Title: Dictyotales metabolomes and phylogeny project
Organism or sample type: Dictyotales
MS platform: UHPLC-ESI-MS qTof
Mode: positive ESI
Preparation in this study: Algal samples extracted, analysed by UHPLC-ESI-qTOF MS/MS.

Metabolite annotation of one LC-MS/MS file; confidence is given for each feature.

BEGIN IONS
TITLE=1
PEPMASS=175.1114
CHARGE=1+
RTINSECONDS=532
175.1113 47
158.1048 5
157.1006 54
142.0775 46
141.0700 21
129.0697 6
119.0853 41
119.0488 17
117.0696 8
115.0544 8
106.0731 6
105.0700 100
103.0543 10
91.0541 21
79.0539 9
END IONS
Composition C12H15O+; not identified further. Confidence 1.00.
Fragment ions: m/z 175.1113 C12H15O+ (precursor); m/z 157.1006 C12H13+ (H2O lost); m/z 142.0775 C11H10+•; m/z 141.0700 C11H9+ (CH6O lost); m/z 129.0697 C10H9+ (C2H6O lost); m/z 119.0853 C9H11+ (C3H4O lost); m/z 119.0488 C8H7O+ (C4H8 lost); m/z 117.0696 C9H9+ (C3H6O lost); m/z 115.0544 C9H7+ (C3H8O lost); m/z 105.0700 C8H9+ (C4H6O lost); m/z 103.0543 C8H7+ (C4H8O lost); m/z 91.0541 C7H7+ (C5H8O lost); m/z 79.0539 C6H7+ (C6H8O lost)

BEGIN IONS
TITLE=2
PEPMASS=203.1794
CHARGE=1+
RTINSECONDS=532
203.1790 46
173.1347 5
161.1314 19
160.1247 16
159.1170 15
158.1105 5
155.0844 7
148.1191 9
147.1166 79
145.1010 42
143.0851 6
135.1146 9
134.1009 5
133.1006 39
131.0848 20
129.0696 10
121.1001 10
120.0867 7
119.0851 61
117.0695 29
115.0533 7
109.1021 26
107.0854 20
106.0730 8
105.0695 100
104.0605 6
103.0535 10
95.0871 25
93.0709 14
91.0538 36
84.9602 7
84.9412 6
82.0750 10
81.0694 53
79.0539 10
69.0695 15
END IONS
Composition C15H23+; not identified further. Confidence 1.00.
Fragment ions: m/z 203.1790 C15H23+ (precursor); m/z 161.1314 C12H17+ (C3H6 lost); m/z 160.1247 C12H16+•; m/z 159.1170 C12H15+ (C3H8 lost); m/z 147.1166 C11H15+ (C4H8 lost); m/z 145.1010 C11H13+ (C4H10 lost); m/z 133.1006 C10H13+ (C5H10 lost); m/z 131.0848 C10H11+ (C5H12 lost); m/z 121.1001 C9H13+ (C6H10 lost); m/z 119.0851 C9H11+ (C6H12 lost); m/z 117.0695 C9H9+ (C6H14 lost); m/z 107.0854 C8H11+ (C7H12 lost); m/z 105.0695 C8H9+ (C7H14 lost); m/z 103.0535 C8H7+ (C7H16 lost); m/z 91.0538 C7H7+ (C8H16 lost); m/z 81.0694 C6H9+ (C9H14 lost); m/z 79.0539 C6H7+ (C9H16 lost); m/z 69.0695 C5H9+ (C10H14 lost)

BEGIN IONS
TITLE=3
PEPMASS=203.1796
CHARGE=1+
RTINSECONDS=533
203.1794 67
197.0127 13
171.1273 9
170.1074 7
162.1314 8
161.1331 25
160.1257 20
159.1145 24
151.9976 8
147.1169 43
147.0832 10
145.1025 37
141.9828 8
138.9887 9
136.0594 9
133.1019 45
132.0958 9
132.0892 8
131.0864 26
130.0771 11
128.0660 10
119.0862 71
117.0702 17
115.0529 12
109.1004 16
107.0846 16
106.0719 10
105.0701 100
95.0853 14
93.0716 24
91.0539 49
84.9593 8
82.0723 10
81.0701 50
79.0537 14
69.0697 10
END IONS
Composition C15H23+; not identified further. Confidence 1.00.
Fragment ions: m/z 203.1794 C15H23+ (precursor); m/z 161.1331 C12H17+ (C3H6 lost); m/z 147.1169 C11H15+ (C4H8 lost); m/z 133.1019 C10H13+ (C5H10 lost); m/z 119.0862 C9H11+ (C6H12 lost); m/z 117.0702 C9H9+ (C6H14 lost); m/z 109.1004 C8H13+ (C7H10 lost); m/z 107.0846 C8H11+ (C7H12 lost); m/z 105.0701 C8H9+ (C7H14 lost); m/z 95.0853 C7H11+ (C8H12 lost); m/z 91.0539 C7H7+ (C8H16 lost); m/z 81.0701 C6H9+ (C9H14 lost); m/z 79.0537 C6H7+ (C9H16 lost); m/z 69.0697 C5H9+ (C10H14 lost)

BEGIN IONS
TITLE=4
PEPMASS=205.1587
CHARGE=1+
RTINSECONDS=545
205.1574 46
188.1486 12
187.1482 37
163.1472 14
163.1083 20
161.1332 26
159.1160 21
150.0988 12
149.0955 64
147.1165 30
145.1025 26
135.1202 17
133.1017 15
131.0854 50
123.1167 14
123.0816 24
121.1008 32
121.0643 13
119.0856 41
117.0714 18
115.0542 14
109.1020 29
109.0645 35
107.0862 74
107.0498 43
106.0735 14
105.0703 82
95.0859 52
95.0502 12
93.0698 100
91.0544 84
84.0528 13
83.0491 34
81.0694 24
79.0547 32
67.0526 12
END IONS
Composition C14H21O+; not identified further. Confidence 1.00.
Fragment ions: m/z 205.1574 C14H21O+ (precursor); m/z 187.1482 C14H19+ (H2O lost); m/z 163.1472 C12H19+ (C2H2O lost); m/z 161.1332 C12H17+ (C2H4O lost); m/z 159.1160 C12H15+ (C2H6O lost); m/z 149.0955 C10H13O+ (C4H8 lost); m/z 147.1165 C11H15+ (C3H6O lost); m/z 133.1017 C10H13+ (C4H8O lost); m/z 131.0854 C10H11+ (C4H10O lost); m/z 123.1167 C9H15+ (C5H6O lost); m/z 121.1008 C9H13+ (C5H8O lost); m/z 121.0643 C8H9O+ (C6H12 lost); m/z 119.0856 C9H11+ (C5H10O lost); m/z 109.1020 C8H13+ (C6H8O lost); m/z 109.0645 C7H9O+ (C7H12 lost); m/z 107.0862 C8H11+ (C6H10O lost); m/z 107.0498 C7H7O+ (C7H14 lost); m/z 105.0703 C8H9+ (C6H12O lost); m/z 95.0859 C7H11+ (C7H10O lost); m/z 93.0698 C7H9+ (C7H12O lost); m/z 91.0544 C7H7+ (C7H14O lost); m/z 83.0491 C5H7O+ (C9H14 lost); m/z 81.0694 C6H9+ (C8H12O lost); m/z 79.0547 C6H7+ (C8H14O lost)

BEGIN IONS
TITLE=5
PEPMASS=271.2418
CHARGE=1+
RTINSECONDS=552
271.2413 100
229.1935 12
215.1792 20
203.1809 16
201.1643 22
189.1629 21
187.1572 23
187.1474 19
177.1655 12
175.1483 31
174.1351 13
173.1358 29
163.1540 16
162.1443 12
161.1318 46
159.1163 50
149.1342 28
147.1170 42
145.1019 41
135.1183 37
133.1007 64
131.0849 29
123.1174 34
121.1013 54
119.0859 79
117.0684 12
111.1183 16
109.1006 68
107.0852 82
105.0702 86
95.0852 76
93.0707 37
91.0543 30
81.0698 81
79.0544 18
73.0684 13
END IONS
Composition C20H31+; not identified further. Confidence 1.00.
Fragment ions: m/z 271.2413 C20H31+ (precursor); m/z 215.1792 C16H23+ (C4H8 lost); m/z 201.1643 C15H21+ (C5H10 lost); m/z 189.1629 C14H21+ (C6H10 lost); m/z 187.1474 C14H19+ (C6H12 lost); m/z 175.1483 C13H19+ (C7H12 lost); m/z 161.1318 C12H17+ (C8H14 lost); m/z 159.1163 C12H15+ (C8H16 lost); m/z 147.1170 C11H15+ (C9H16 lost); m/z 145.1019 C11H13+ (C9H18 lost); m/z 133.1007 C10H13+ (C10H18 lost); m/z 131.0849 C10H11+ (C10H20 lost); m/z 123.1174 C9H15+ (C11H16 lost); m/z 121.1013 C9H13+ (C11H18 lost); m/z 119.0859 C9H11+ (C11H20 lost); m/z 109.1006 C8H13+ (C12H18 lost); m/z 107.0852 C8H11+ (C12H20 lost); m/z 105.0702 C8H9+ (C12H22 lost); m/z 95.0852 C7H11+ (C13H20 lost); m/z 93.0707 C7H9+ (C13H22 lost); m/z 91.0543 C7H7+ (C13H24 lost); m/z 81.0698 C6H9+ (C14H22 lost); m/z 79.0544 C6H7+ (C14H24 lost)

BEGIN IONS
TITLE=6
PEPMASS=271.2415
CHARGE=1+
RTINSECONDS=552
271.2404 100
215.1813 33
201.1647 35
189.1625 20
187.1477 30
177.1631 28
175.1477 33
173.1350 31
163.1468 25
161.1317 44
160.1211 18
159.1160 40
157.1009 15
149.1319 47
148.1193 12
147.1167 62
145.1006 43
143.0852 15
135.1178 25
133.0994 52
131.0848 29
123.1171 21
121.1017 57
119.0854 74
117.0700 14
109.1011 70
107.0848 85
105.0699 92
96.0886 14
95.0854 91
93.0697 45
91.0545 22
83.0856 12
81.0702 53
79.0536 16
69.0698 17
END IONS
Composition C20H31+; not identified further. Confidence 1.00.
Fragment ions: m/z 271.2404 C20H31+ (precursor); m/z 187.1477 C14H19+ (C6H12 lost); m/z 177.1631 C13H21+ (C7H10 lost); m/z 175.1477 C13H19+ (C7H12 lost); m/z 161.1317 C12H17+ (C8H14 lost); m/z 159.1160 C12H15+ (C8H16 lost); m/z 157.1009 C12H13+ (C8H18 lost); m/z 149.1319 C11H17+ (C9H14 lost); m/z 147.1167 C11H15+ (C9H16 lost); m/z 145.1006 C11H13+ (C9H18 lost); m/z 143.0852 C11H11+ (C9H20 lost); m/z 131.0848 C10H11+ (C10H20 lost); m/z 123.1171 C9H15+ (C11H16 lost); m/z 121.1017 C9H13+ (C11H18 lost); m/z 119.0854 C9H11+ (C11H20 lost); m/z 117.0700 C9H9+ (C11H22 lost); m/z 109.1011 C8H13+ (C12H18 lost); m/z 107.0848 C8H11+ (C12H20 lost); m/z 105.0699 C8H9+ (C12H22 lost); m/z 95.0854 C7H11+ (C13H20 lost); m/z 93.0697 C7H9+ (C13H22 lost); m/z 91.0545 C7H7+ (C13H24 lost); m/z 83.0856 C6H11+ (C14H20 lost); m/z 81.0702 C6H9+ (C14H22 lost); m/z 79.0536 C6H7+ (C14H24 lost); m/z 69.0698 C5H9+

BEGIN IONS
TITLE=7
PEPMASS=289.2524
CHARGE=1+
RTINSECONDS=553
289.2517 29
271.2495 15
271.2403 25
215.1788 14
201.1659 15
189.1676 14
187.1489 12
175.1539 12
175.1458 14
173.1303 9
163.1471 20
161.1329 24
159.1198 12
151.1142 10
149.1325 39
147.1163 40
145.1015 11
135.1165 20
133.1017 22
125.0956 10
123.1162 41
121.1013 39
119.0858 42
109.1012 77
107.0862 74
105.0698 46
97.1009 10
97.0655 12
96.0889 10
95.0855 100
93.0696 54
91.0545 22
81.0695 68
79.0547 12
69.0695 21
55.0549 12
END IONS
Composition C20H33O+; not identified further. Confidence 1.00.
Fragment ions: m/z 289.2517 C20H33O+ (precursor); m/z 215.1788 C16H23+ (C4H10O lost); m/z 163.1471 C12H19+ (C8H14O lost); m/z 161.1329 C12H17+ (C8H16O lost); m/z 149.1325 C11H17+ (C9H16O lost); m/z 147.1163 C11H15+ (C9H18O lost); m/z 145.1015 C11H13+ (C9H20O lost); m/z 135.1165 C10H15+ (C10H18O lost); m/z 133.1017 C10H13+ (C10H20O lost); m/z 125.0956 C8H13O+ (C12H20 lost); m/z 123.1162 C9H15+ (C11H18O lost); m/z 121.1013 C9H13+ (C11H20O lost); m/z 119.0858 C9H11+ (C11H22O lost); m/z 109.1012 C8H13+ (C12H20O lost); m/z 107.0862 C8H11+ (C12H22O lost); m/z 105.0698 C8H9+ (C12H24O lost); m/z 97.1009 C7H13+ (C13H20O lost); m/z 97.0655 C6H9O+ (C14H24 lost); m/z 95.0855 C7H11+ (C13H22O lost); m/z 93.0696 C7H9+ (C13H24O lost); m/z 91.0545 C7H7+ (C13H26O lost); m/z 81.0695 C6H9+; m/z 79.0547 C6H7+; m/z 69.0695 C5H9+; m/z 55.0549 C4H7+

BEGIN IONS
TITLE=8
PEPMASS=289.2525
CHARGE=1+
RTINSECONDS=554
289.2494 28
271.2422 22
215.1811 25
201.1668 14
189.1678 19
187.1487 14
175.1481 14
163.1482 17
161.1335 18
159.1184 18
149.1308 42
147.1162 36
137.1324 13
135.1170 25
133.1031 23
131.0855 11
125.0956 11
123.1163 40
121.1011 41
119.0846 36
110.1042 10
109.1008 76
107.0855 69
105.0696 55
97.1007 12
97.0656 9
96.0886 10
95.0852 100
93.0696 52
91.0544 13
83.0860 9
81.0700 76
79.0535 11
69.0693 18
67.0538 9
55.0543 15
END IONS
Composition C20H33O+; not identified further. Confidence 1.00.
Fragment ions: m/z 289.2494 C20H33O+ (precursor); m/z 271.2422 C20H31+ (H2O lost); m/z 187.1487 C14H19+ (C6H14O lost); m/z 175.1481 C13H19+ (C7H14O lost); m/z 163.1482 C12H19+ (C8H14O lost); m/z 147.1162 C11H15+ (C9H18O lost); m/z 137.1324 C10H17+ (C10H16O lost); m/z 135.1170 C10H15+ (C10H18O lost); m/z 131.0855 C10H11+ (C10H22O lost); m/z 125.0956 C8H13O+ (C12H20 lost); m/z 123.1163 C9H15+ (C11H18O lost); m/z 121.1011 C9H13+ (C11H20O lost); m/z 119.0846 C9H11+ (C11H22O lost); m/z 109.1008 C8H13+ (C12H20O lost); m/z 107.0855 C8H11+ (C12H22O lost); m/z 105.0696 C8H9+ (C12H24O lost); m/z 97.1007 C7H13+ (C13H20O lost); m/z 97.0656 C6H9O+ (C14H24 lost); m/z 95.0852 C7H11+ (C13H22O lost); m/z 93.0696 C7H9+ (C13H24O lost); m/z 91.0544 C7H7+ (C13H26O lost); m/z 83.0860 C6H11+; m/z 81.0700 C6H9+; m/z 79.0535 C6H7+; m/z 69.0693 C5H9+; m/z 67.0538 C5H7+; m/z 55.0543 C4H7+

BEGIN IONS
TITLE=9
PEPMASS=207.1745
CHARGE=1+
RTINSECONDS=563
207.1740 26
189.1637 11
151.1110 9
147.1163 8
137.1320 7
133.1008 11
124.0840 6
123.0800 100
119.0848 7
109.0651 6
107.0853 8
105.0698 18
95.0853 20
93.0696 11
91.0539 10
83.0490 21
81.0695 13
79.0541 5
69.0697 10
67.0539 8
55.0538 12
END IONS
Composition C14H23O+; not identified further. Confidence 1.00.
Fragment ions: m/z 207.1740 C14H23O+ (precursor); m/z 189.1637 C14H21+ (H2O lost); m/z 151.1110 C10H15O+ (C4H8 lost); m/z 147.1163 C11H15+ (C3H8O lost); m/z 137.1320 C10H17+ (C4H6O lost); m/z 133.1008 C10H13+ (C4H10O lost); m/z 123.0800 C8H11O+ (C6H12 lost); m/z 119.0848 C9H11+ (C5H12O lost); m/z 109.0651 C7H9O+ (C7H14 lost); m/z 107.0853 C8H11+ (C6H12O lost); m/z 105.0698 C8H9+ (C6H14O lost); m/z 95.0853 C7H11+ (C7H12O lost); m/z 93.0696 C7H9+ (C7H14O lost); m/z 91.0539 C7H7+ (C7H16O lost); m/z 83.0490 C5H7O+ (C9H16 lost); m/z 81.0695 C6H9+ (C8H14O lost); m/z 79.0541 C6H7+ (C8H16O lost); m/z 69.0697 C5H9+ (C9H14O lost); m/z 67.0539 C5H7+ (C9H16O lost); m/z 55.0538 C4H7+ (C10H16O lost)

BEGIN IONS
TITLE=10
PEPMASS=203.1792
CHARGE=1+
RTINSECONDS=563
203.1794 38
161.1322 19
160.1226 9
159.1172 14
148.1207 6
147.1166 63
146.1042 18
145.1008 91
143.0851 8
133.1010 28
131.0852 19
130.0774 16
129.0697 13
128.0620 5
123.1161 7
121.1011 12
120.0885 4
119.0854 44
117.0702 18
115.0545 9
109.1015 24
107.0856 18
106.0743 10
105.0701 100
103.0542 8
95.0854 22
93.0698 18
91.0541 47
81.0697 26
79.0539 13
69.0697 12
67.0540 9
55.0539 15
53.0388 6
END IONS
Composition C15H23+; not identified further. Confidence 1.00.
Fragment ions: m/z 203.1794 C15H23+ (precursor); m/z 161.1322 C12H17+ (C3H6 lost); m/z 159.1172 C12H15+ (C3H8 lost); m/z 147.1166 C11H15+ (C4H8 lost); m/z 145.1008 C11H13+ (C4H10 lost); m/z 133.1010 C10H13+ (C5H10 lost); m/z 131.0852 C10H11+ (C5H12 lost); m/z 123.1161 C9H15+ (C6H8 lost); m/z 121.1011 C9H13+ (C6H10 lost); m/z 119.0854 C9H11+ (C6H12 lost); m/z 117.0702 C9H9+ (C6H14 lost); m/z 109.1015 C8H13+ (C7H10 lost); m/z 107.0856 C8H11+ (C7H12 lost); m/z 105.0701 C8H9+ (C7H14 lost); m/z 103.0542 C8H7+ (C7H16 lost); m/z 95.0854 C7H11+ (C8H12 lost); m/z 93.0698 C7H9+ (C8H14 lost); m/z 91.0541 C7H7+ (C8H16 lost); m/z 81.0697 C6H9+ (C9H14 lost); m/z 79.0539 C6H7+ (C9H16 lost); m/z 69.0697 C5H9+ (C10H14 lost); m/z 67.0540 C5H7+ (C10H16 lost); m/z 55.0539 C4H7+ (C11H16 lost); m/z 53.0388 C4H5+ (C11H18 lost)

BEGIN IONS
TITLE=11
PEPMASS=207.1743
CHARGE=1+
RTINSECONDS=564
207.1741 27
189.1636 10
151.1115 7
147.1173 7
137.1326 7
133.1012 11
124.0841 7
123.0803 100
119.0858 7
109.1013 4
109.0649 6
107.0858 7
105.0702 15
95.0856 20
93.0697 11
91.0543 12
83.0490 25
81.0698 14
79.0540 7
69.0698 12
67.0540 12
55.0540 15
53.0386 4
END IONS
Composition C14H23O+; not identified further. Confidence 1.00.
Fragment ions: m/z 207.1741 C14H23O+ (precursor); m/z 189.1636 C14H21+ (H2O lost); m/z 151.1115 C10H15O+ (C4H8 lost); m/z 147.1173 C11H15+ (C3H8O lost); m/z 137.1326 C10H17+ (C4H6O lost); m/z 133.1012 C10H13+ (C4H10O lost); m/z 123.0803 C8H11O+ (C6H12 lost); m/z 119.0858 C9H11+ (C5H12O lost); m/z 109.1013 C8H13+ (C6H10O lost); m/z 109.0649 C7H9O+ (C7H14 lost); m/z 107.0858 C8H11+ (C6H12O lost); m/z 105.0702 C8H9+ (C6H14O lost); m/z 95.0856 C7H11+ (C7H12O lost); m/z 93.0697 C7H9+ (C7H14O lost); m/z 91.0543 C7H7+ (C7H16O lost); m/z 83.0490 C5H7O+ (C9H16 lost); m/z 81.0698 C6H9+ (C8H14O lost); m/z 79.0540 C6H7+ (C8H16O lost); m/z 69.0698 C5H9+ (C9H14O lost); m/z 67.0540 C5H7+ (C9H16O lost); m/z 55.0540 C4H7+ (C10H16O lost); m/z 53.0386 C4H5+ (C10H18O lost)

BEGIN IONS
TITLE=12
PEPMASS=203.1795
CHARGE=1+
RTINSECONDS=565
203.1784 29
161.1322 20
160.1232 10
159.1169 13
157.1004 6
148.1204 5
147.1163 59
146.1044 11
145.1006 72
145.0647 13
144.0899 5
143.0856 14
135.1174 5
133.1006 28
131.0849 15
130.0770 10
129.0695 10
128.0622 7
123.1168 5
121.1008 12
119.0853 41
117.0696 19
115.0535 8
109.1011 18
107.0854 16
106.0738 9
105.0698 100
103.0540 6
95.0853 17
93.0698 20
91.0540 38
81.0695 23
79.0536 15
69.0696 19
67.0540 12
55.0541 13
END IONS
Composition C15H23+; not identified further. Confidence 0.99.
Fragment ions: m/z 203.1784 C15H23+ (precursor); m/z 161.1322 C12H17+ (C3H6 lost); m/z 159.1169 C12H15+ (C3H8 lost); m/z 147.1163 C11H15+ (C4H8 lost); m/z 145.1006 C11H13+ (C4H10 lost); m/z 135.1174 C10H15+ (C5H8 lost); m/z 133.1006 C10H13+ (C5H10 lost); m/z 131.0849 C10H11+ (C5H12 lost); m/z 123.1168 C9H15+ (C6H8 lost); m/z 121.1008 C9H13+ (C6H10 lost); m/z 119.0853 C9H11+ (C6H12 lost); m/z 117.0696 C9H9+ (C6H14 lost); m/z 109.1011 C8H13+ (C7H10 lost); m/z 107.0854 C8H11+ (C7H12 lost); m/z 105.0698 C8H9+ (C7H14 lost); m/z 103.0540 C8H7+ (C7H16 lost); m/z 95.0853 C7H11+ (C8H12 lost); m/z 93.0698 C7H9+ (C8H14 lost); m/z 91.0540 C7H7+ (C8H16 lost); m/z 81.0695 C6H9+ (C9H14 lost); m/z 79.0536 C6H7+ (C9H16 lost); m/z 69.0696 C5H9+ (C10H14 lost); m/z 67.0540 C5H7+ (C10H16 lost); m/z 55.0541 C4H7+ (C11H16 lost)

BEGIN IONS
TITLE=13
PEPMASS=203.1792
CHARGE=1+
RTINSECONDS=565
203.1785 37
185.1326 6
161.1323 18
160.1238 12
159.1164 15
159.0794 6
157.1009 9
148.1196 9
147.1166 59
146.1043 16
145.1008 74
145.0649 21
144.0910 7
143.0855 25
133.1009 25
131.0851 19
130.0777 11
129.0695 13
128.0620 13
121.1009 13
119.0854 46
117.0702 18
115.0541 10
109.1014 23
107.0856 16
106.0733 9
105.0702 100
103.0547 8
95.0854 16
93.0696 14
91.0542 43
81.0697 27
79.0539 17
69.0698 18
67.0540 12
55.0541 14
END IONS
Composition C15H23+; not identified further. Confidence 1.00.
Fragment ions: m/z 203.1785 C15H23+ (precursor); m/z 161.1323 C12H17+ (C3H6 lost); m/z 160.1238 C12H16+•; m/z 159.1164 C12H15+ (C3H8 lost); m/z 147.1166 C11H15+ (C4H8 lost); m/z 145.1008 C11H13+ (C4H10 lost); m/z 133.1009 C10H13+ (C5H10 lost); m/z 131.0851 C10H11+ (C5H12 lost); m/z 121.1009 C9H13+ (C6H10 lost); m/z 119.0854 C9H11+ (C6H12 lost); m/z 117.0702 C9H9+ (C6H14 lost); m/z 109.1014 C8H13+ (C7H10 lost); m/z 107.0856 C8H11+ (C7H12 lost); m/z 105.0702 C8H9+ (C7H14 lost); m/z 103.0547 C8H7+ (C7H16 lost); m/z 95.0854 C7H11+ (C8H12 lost); m/z 93.0696 C7H9+ (C8H14 lost); m/z 91.0542 C7H7+ (C8H16 lost); m/z 81.0697 C6H9+ (C9H14 lost); m/z 79.0539 C6H7+ (C9H16 lost); m/z 69.0698 C5H9+ (C10H14 lost); m/z 67.0540 C5H7+ (C10H16 lost); m/z 55.0541 C4H7+ (C11H16 lost)

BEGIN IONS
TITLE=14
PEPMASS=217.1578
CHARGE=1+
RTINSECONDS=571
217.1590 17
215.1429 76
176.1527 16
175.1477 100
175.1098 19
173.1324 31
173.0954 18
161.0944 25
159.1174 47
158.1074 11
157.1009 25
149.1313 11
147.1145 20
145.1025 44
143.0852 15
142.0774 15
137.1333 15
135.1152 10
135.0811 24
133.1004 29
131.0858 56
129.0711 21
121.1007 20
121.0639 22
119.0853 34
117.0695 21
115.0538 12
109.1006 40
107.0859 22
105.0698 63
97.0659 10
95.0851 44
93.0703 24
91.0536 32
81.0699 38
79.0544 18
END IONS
Composition C15H21O+; not identified further. Confidence 1.00.
Fragment ions: m/z 217.1590 C15H21O+ (precursor); m/z 175.1477 C13H19+ (C2H2O lost); m/z 173.1324 C13H17+ (C2H4O lost); m/z 173.0954 C12H13O+ (C3H8 lost); m/z 159.1174 C12H15+ (C3H6O lost); m/z 157.1009 C12H13+ (C3H8O lost); m/z 149.1313 C11H17+ (C4H4O lost); m/z 143.0852 C11H11+ (C4H10O lost); m/z 142.0774 C11H10+•; m/z 135.0811 C9H11O+ (C6H10 lost); m/z 133.1004 C10H13+ (C5H8O lost); m/z 131.0858 C10H11+ (C5H10O lost); m/z 121.1007 C9H13+ (C6H8O lost); m/z 121.0639 C8H9O+ (C7H12 lost); m/z 119.0853 C9H11+ (C6H10O lost); m/z 117.0695 C9H9+ (C6H12O lost); m/z 115.0538 C9H7+ (C6H14O lost); m/z 109.1006 C8H13+ (C7H8O lost); m/z 107.0859 C8H11+ (C7H10O lost); m/z 105.0698 C8H9+ (C7H12O lost); m/z 95.0851 C7H11+ (C8H10O lost); m/z 93.0703 C7H9+ (C8H12O lost); m/z 91.0536 C7H7+ (C8H14O lost); m/z 81.0699 C6H9+ (C9H12O lost); m/z 79.0544 C6H7+ (C9H14O lost)

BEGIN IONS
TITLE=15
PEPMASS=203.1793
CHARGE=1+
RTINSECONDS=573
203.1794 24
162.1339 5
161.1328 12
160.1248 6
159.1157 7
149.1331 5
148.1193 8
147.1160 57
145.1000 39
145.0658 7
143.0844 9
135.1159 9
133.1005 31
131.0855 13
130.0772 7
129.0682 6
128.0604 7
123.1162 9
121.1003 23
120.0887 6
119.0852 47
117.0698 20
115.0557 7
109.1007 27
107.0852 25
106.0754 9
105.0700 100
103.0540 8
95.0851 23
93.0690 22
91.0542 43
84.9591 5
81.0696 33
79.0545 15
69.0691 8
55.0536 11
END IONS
Composition C15H23+; not identified further. Confidence 1.00.
Fragment ions: m/z 203.1794 C15H23+ (precursor); m/z 161.1328 C12H17+ (C3H6 lost); m/z 159.1157 C12H15+ (C3H8 lost); m/z 149.1331 C11H17+ (C4H6 lost); m/z 147.1160 C11H15+ (C4H8 lost); m/z 145.1000 C11H13+ (C4H10 lost); m/z 135.1159 C10H15+ (C5H8 lost); m/z 133.1005 C10H13+ (C5H10 lost); m/z 131.0855 C10H11+ (C5H12 lost); m/z 123.1162 C9H15+ (C6H8 lost); m/z 121.1003 C9H13+ (C6H10 lost); m/z 119.0852 C9H11+ (C6H12 lost); m/z 117.0698 C9H9+ (C6H14 lost); m/z 109.1007 C8H13+ (C7H10 lost); m/z 107.0852 C8H11+ (C7H12 lost); m/z 105.0700 C8H9+ (C7H14 lost); m/z 103.0540 C8H7+ (C7H16 lost); m/z 95.0851 C7H11+ (C8H12 lost); m/z 93.0690 C7H9+ (C8H14 lost); m/z 91.0542 C7H7+ (C8H16 lost); m/z 81.0696 C6H9+ (C9H14 lost); m/z 79.0545 C6H7+ (C9H16 lost); m/z 69.0691 C5H9+ (C10H14 lost); m/z 55.0536 C4H7+ (C11H16 lost)

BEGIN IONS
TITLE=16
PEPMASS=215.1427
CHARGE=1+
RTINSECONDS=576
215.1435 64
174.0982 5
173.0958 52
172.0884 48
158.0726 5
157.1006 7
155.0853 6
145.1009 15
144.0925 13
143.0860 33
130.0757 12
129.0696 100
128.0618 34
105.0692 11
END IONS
Composition C15H19O+; not identified further. Confidence 1.00.
Fragment ions: m/z 215.1435 C15H19O+ (precursor); m/z 173.0958 C12H13O+ (C3H6 lost); m/z 172.0884 C12H12O+•; m/z 157.1006 C12H13+ (C3H6O lost); m/z 155.0853 C12H11+ (C3H8O lost); m/z 145.1009 C11H13+ (C4H6O lost); m/z 144.0925 C11H12+•; m/z 143.0860 C11H11+ (C4H8O lost); m/z 129.0696 C10H9+ (C5H10O lost); m/z 128.0618 C10H8+•; m/z 105.0692 C8H9+ (C7H10O lost)

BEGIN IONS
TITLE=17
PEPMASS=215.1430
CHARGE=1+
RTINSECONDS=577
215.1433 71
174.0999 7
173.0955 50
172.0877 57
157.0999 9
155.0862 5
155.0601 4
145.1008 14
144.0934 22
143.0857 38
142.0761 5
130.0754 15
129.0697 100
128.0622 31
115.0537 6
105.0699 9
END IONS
Composition C15H19O+; not identified further. Confidence 1.00.
Fragment ions: m/z 215.1433 C15H19O+ (precursor); m/z 173.0955 C12H13O+ (C3H6 lost); m/z 172.0877 C12H12O+•; m/z 155.0862 C12H11+ (C3H8O lost); m/z 145.1008 C11H13+ (C4H6O lost); m/z 144.0934 C11H12+•; m/z 143.0857 C11H11+ (C4H8O lost); m/z 129.0697 C10H9+ (C5H10O lost); m/z 128.0622 C10H8+•; m/z 115.0537 C9H7+ (C6H12O lost); m/z 105.0699 C8H9+ (C7H10O lost)

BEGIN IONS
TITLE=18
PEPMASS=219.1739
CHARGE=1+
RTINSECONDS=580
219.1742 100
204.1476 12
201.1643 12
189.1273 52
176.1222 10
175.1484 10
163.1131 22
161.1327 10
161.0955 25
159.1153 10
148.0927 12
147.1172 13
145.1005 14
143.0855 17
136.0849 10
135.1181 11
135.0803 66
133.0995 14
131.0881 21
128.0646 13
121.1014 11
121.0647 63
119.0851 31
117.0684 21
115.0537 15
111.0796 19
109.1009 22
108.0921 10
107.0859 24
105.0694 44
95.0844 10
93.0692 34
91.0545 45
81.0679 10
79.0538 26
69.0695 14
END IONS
Composition C15H23O+; not identified further. Confidence 1.00.
Fragment ions: m/z 219.1742 C15H23O+ (precursor); m/z 201.1643 C15H21+ (H2O lost); m/z 189.1273 C13H17O+ (C2H6 lost); m/z 175.1484 C13H19+ (C2H4O lost); m/z 161.1327 C12H17+ (C3H6O lost); m/z 161.0955 C11H13O+ (C4H10 lost); m/z 147.1172 C11H15+ (C4H8O lost); m/z 145.1005 C11H13+ (C4H10O lost); m/z 135.0803 C9H11O+ (C6H12 lost); m/z 121.1014 C9H13+ (C6H10O lost); m/z 121.0647 C8H9O+ (C7H14 lost); m/z 119.0851 C9H11+ (C6H12O lost); m/z 115.0537 C9H7+ (C6H16O lost); m/z 111.0796 C7H11O+ (C8H12 lost); m/z 109.1009 C8H13+ (C7H10O lost); m/z 107.0859 C8H11+ (C7H12O lost); m/z 105.0694 C8H9+ (C7H14O lost); m/z 95.0844 C7H11+ (C8H12O lost); m/z 93.0692 C7H9+ (C8H14O lost); m/z 91.0545 C7H7+ (C8H16O lost); m/z 79.0538 C6H7+ (C9H16O lost); m/z 69.0695 C5H9+ (C10H14O lost)
